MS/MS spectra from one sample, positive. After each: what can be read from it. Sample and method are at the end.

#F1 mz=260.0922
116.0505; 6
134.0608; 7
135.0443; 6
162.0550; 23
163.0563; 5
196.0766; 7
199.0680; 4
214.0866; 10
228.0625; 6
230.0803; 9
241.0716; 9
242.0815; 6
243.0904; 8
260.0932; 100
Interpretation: Ion formula C14H14NO4+; adduct and structure open. It comes off at 2.1 min.
Assigned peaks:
m/z 116.0505 C8H6N+ (loss of C6H8O4)
m/z 134.0608 C8H8NO+ (loss of C6H6O3)
m/z 135.0443 C8H7O2+ (loss of C6H7NO2)
m/z 162.0550 C9H8NO2+ (loss of C5H6O2)
m/z 196.0766 C13H10NO+ (loss of CH2O2 + H2O)
m/z 214.0866 C13H12NO2+ (loss of CH2O2)
m/z 242.0815 C14H12NO3+ (loss of H2O)
m/z 243.0904 C14H13NO3+•
m/z 260.0932 precursor

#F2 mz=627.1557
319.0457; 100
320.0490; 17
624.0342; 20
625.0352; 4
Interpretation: Ion formula C27H31O17+; adduct and structure open. Class: Flavonoids. It comes off at 3.6 min.
Assigned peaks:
m/z 319.0457 C15H11O8+

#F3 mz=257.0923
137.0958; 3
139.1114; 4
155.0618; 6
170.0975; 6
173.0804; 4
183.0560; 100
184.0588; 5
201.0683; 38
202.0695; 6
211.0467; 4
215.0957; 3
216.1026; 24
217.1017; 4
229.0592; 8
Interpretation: C14H13N2O3+; most likely C14H12N2O3 as [M+H]+. No structure assigned. It comes off at 3.7 min.
Assigned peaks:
m/z 155.0618 C10H7N2+ (loss of C4H6O3)
m/z 170.0975 C12H12N+ (loss of C2HNO3)
m/z 183.0560 C11H7N2O+ (loss of C3H6O2)

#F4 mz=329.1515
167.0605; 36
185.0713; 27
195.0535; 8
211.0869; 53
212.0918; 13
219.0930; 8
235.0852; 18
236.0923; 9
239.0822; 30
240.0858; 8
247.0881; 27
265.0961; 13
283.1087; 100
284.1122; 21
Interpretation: C18H21N2O4+; most likely C18H20N2O4 as [M+H]+. No structure assigned. Class: Harmala alkaloids. It comes off at 4.0 min.
Assigned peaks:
m/z 167.0605 C11H7N2+ (loss of C7H14O4)
m/z 185.0713 C11H9N2O+ (loss of C7H12O3)
m/z 211.0869 C13H11N2O+ (loss of C5H10O3)
m/z 219.0930 C15H11N2+ (loss of C3H10O4)
m/z 235.0852 C12H13NO4+•
m/z 236.0923 C12H14NO4+ (loss of C6H7N)
m/z 239.0822 C14H11N2O2+ (loss of C4H10O2)
m/z 247.0881 C16H11N2O+ (loss of C2H10O3)
m/z 283.1087 C16H15N2O3+ (loss of C2H6O)
Possible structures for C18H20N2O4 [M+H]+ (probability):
CCOC(CC(=O)c1nccc2c1[nH]c1ccccc12)C(O)CO (in silico) 12%
not listed 88%

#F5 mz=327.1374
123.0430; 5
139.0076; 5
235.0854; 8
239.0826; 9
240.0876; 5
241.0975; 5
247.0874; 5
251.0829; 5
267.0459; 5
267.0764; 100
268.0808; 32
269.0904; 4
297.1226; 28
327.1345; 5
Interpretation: Unknown. It comes off at 4.2 min.

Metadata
Source given for the study: food metagenome
MS platform: maXis
Preparation in this study: Ethanol extraction; C18 reversed-phase UHPLC; Bruker maXis Impact QTOF, positive polarity, LC-MS and LC-MS/MS.
Sample: method: C18 RP-UHPLC, maXis Impact, positive mode; food: Plantain; setting: Amazon food; material: food; extract: ethanol
Dataset: UrbanizationGradient Foods
